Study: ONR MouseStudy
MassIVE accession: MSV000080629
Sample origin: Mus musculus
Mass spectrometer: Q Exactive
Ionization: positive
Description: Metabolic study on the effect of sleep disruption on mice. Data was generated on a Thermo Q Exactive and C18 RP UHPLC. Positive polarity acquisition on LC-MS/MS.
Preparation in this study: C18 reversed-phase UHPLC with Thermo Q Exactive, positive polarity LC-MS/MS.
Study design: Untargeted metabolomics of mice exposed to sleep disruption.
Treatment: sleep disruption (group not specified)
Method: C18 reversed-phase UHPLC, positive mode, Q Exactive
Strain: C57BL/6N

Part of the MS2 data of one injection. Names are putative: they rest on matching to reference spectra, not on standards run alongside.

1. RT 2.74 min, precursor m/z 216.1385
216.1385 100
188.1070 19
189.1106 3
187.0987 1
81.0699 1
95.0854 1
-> Likely formula C14H17NO ([M+H]+, ion C14H18NO+). Confidence 0.90.
Peaks: m/z 81.0699 C6H9+; m/z 95.0854 C7H11+; m/z 188.1070 C12H14NO+ (loss of C2H4); m/z 216.1385 precursor

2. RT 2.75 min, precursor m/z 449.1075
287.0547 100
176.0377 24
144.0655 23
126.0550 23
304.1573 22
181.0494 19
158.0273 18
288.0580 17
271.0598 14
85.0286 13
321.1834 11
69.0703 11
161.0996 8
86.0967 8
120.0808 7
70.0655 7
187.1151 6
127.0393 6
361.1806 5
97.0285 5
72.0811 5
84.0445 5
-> Composition C21H21O11+; not identified further. Confidence 1.00.
Peaks: m/z 69.0703 C5H9+; m/z 85.0286 C4H5O2+; m/z 97.0285 C5H5O2+; m/z 127.0393 C6H7O3+; m/z 181.0494 C9H9O4+; m/z 271.0598 C15H11O5+; m/z 287.0547 C15H11O6+

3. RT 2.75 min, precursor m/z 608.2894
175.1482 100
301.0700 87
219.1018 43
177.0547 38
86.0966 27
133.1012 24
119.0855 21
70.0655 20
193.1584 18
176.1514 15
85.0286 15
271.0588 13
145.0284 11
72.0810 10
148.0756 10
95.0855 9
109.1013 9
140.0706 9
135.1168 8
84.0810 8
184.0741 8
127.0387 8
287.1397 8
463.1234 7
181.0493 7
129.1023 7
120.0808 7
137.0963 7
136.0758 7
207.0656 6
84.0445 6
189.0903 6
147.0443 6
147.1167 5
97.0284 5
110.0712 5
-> Composition C27H46NO14+; not identified further. Confidence 0.97.
Peaks: m/z 85.0286 C4H5O2+; m/z 95.0855 C7H11+; m/z 97.0284 C5H5O2+; m/z 109.1013 C8H13+; m/z 119.0855 C9H11+; m/z 127.0387 C6H7O3+; m/z 133.1012 C10H13+; m/z 135.1168 C10H15+; m/z 137.0963 C9H13O+; m/z 145.0284 C9H5O2+; m/z 147.0443 C9H7O2+; m/z 147.1167 C11H15+; m/z 175.1482 C13H19+; m/z 177.0547 C10H9O3+; m/z 181.0493 C9H9O4+; m/z 189.0903 C12H13O2+; m/z 193.1584 C13H21O+; m/z 207.0656 C11H11O4+; m/z 219.1018 C13H15O3+; m/z 271.0588 C15H11O5+; m/z 301.0700 C16H13O6+

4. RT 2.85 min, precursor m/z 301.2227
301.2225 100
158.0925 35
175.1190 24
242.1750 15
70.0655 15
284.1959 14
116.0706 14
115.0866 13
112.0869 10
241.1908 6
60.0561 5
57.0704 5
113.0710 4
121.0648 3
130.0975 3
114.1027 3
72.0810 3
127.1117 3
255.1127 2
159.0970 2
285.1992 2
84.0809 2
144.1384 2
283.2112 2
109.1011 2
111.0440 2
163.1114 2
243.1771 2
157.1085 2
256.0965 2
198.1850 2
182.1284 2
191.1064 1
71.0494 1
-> Likely formula C14H28N4O3 ([M+H]+, ion C14H29N4O3+). Confidence 0.98.
Peaks: m/z 57.0704 C4H9+; m/z 70.0655 C4H8N+; m/z 71.0494 C4H7O+; m/z 72.0810 C4H10N+; m/z 84.0809 C5H10N+; m/z 109.1011 C8H13+; m/z 111.0440 C6H7O2+; m/z 112.0869 C5H10N3+; m/z 113.0710 C5H9N2O+; m/z 114.1027 C5H12N3+; m/z 115.0866 C5H11N2O+; m/z 116.0706 C5H10NO2+; m/z 121.0648 C8H9O+; m/z 127.1117 C8H15O+; m/z 130.0975 C5H12N3O+; m/z 144.1384 C8H18NO+; m/z 157.1085 C6H13N4O+; m/z 158.0925 C6H12N3O2+; m/z 163.1114 C11H15O+; m/z 175.1190 C6H15N4O2+; m/z 182.1284 C9H16N3O+; m/z 198.1850 C12H24NO+; m/z 241.1908 C13H25N2O2+ (loss of CH4N2O); m/z 242.1750 C13H24NO3+ (loss of CH5N3); m/z 283.2112 C14H27N4O2+ (loss of H2O); m/z 284.1959 C14H26N3O3+ (loss of NH3); m/z 301.2225 precursor
Chance of each structure for C14H28N4O3 [M+H]+: 5-(diaminomethylideneamino)-2-(octanoylamino)pentanoic acid, CCCCCCCC(=O)NC(CCCNC(=N)N)C(=O)O (in silico) 12%; none of these 88%

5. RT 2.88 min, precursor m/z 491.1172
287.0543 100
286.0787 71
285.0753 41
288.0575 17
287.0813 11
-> Composition C23H23O12+; not identified further. Confidence 0.94.
Peaks: m/z 285.0753 C16H13O5+; m/z 287.0543 C15H11O6+

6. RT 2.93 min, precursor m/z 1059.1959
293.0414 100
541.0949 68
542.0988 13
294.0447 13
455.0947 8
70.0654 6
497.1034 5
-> Composition C48H44NaO26+; not identified further. Confidence 0.90.
Peaks: m/z 293.0414 C15H10NaO5+

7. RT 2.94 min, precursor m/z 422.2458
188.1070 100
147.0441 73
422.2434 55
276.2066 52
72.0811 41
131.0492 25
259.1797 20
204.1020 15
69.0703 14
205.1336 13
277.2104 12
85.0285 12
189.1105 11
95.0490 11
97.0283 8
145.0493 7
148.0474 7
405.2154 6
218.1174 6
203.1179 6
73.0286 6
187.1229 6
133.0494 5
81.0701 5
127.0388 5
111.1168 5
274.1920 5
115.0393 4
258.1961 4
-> Likely formula C25H31N3O3 ([M+H]+, ion C25H32N3O3+). Confidence 0.95.
Peaks: m/z 69.0703 C5H9+; m/z 72.0811 C4H10N+; m/z 73.0286 C3H5O2+; m/z 81.0701 C6H9+; m/z 85.0285 C4H5O2+; m/z 95.0490 C6H7O+; m/z 97.0283 C5H5O2+; m/z 111.1168 C8H15+; m/z 115.0393 C5H7O3+; m/z 127.0388 C6H7O3+; m/z 131.0492 C9H7O+; m/z 147.0441 C9H7O2+; m/z 187.1229 C12H15N2+; m/z 188.1070 C12H14NO+; m/z 203.1179 C12H15N2O+; m/z 204.1020 C12H14NO2+; m/z 205.1336 C12H17N2O+; m/z 218.1174 C13H16NO2+; m/z 258.1961 C16H24N3+; m/z 259.1797 C16H23N2O+; m/z 274.1920 C16H24N3O+; m/z 276.2066 C16H26N3O+; m/z 405.2154 C25H29N2O3+ (loss of NH3); m/z 422.2434 precursor

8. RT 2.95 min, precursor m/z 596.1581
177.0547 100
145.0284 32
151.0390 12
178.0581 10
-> Composition C26H30NO15+; not identified further. Confidence 0.96.
Peaks: m/z 145.0284 C9H5O2+; m/z 151.0390 C8H7O3+; m/z 177.0547 C10H9O3+

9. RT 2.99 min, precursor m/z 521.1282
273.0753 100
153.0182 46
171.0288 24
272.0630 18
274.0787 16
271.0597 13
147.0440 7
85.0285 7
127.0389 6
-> Composition C24H25O13+; not identified further. Likely class: Flavonoids. Confidence 1.00.
Peaks: m/z 85.0285 C4H5O2+; m/z 127.0389 C6H7O3+; m/z 147.0440 C9H7O2+; m/z 153.0182 C7H5O4+; m/z 171.0288 C7H7O5+; m/z 271.0597 C15H11O5+; m/z 273.0753 C15H13O5+

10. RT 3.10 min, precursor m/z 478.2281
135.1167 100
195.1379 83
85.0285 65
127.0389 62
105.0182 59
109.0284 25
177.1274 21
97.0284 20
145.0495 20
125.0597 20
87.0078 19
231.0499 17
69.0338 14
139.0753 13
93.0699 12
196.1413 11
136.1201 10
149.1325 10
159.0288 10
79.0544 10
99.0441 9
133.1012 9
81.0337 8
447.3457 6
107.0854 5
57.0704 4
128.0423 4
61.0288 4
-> Likely formula C21H32O11 ([M+NH4]+, ion C21H36NO11+). Confidence 0.99.
Peaks: m/z 57.0704 C4H9+; m/z 61.0288 C2H5O2+; m/z 69.0338 C4H5O+; m/z 79.0544 C6H7+; m/z 81.0337 C5H5O+; m/z 85.0285 C4H5O2+; m/z 87.0078 C3H3O3+; m/z 93.0699 C7H9+; m/z 97.0284 C5H5O2+; m/z 99.0441 C5H7O2+; m/z 105.0182 C3H5O4+; m/z 107.0854 C8H11+; m/z 109.0284 C6H5O2+; m/z 125.0597 C7H9O2+; m/z 127.0389 C6H7O3+; m/z 133.1012 C10H13+; m/z 135.1167 C10H15+; m/z 139.0753 C8H11O2+; m/z 145.0495 C6H9O4+; m/z 149.1325 C11H17+; m/z 159.0288 C6H7O5+; m/z 177.1274 C12H17O+; m/z 195.1379 C12H19O2+; m/z 231.0499 C9H11O7+
Chance of each structure for C21H32O11 [M+NH4]+: CCC=CCC1C(CC(=O)O)CCC1OC1OC(COC(=O)CC(=O)O)C(O)C(O)C1O (in silico) 12%; none of these 88%

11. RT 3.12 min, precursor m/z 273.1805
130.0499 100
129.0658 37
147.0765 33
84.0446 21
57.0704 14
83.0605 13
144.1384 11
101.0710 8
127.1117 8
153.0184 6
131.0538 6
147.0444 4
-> C13H24N2O4, [M+H]+, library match (level 2). SMILES CCCCCCCC(=O)NC(CCC(N)=O)C(=O)O.
Peaks: m/z 57.0704 C4H9+ (*CCCC); m/z 83.0605 C4H7N2+; m/z 84.0446 C4H6NO+; m/z 101.0710 C4H9N2O+; m/z 127.1117 C8H15O+ (*C(=O)CCCCCCC); m/z 129.0658 C5H9N2O2+; m/z 130.0499 C5H8NO3+ (*C(CCC(N)=O)C(=O)O); m/z 144.1384 C8H18NO+ (*NC(=O)CCCCCCC); m/z 147.0765 C5H11N2O3+ (*NC(CCC(N)=O)C(=O)O)

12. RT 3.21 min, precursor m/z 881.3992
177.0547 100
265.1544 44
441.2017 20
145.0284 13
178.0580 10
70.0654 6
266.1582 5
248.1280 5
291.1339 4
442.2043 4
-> Composition C48H57N4O12+; not identified further. Likely class: Cinnamic acids and derivatives. Confidence 0.97.
Peaks: m/z 70.0654 C4H8N+; m/z 145.0284 C9H5O2+; m/z 177.0547 C10H9O3+; m/z 248.1280 C14H18NO3+; m/z 265.1544 C14H21N2O3+; m/z 291.1339 C15H19N2O4+; m/z 441.2017 C24H29N2O6+
Chance of each structure for C24H28N2O6 [2M+H]+: Diferuloyl putrescine, COc1cc(C=CC(=O)NCCCCNC(=O)C=Cc2ccc(O)c(OC)c2)ccc1O 30%; none of these 70%
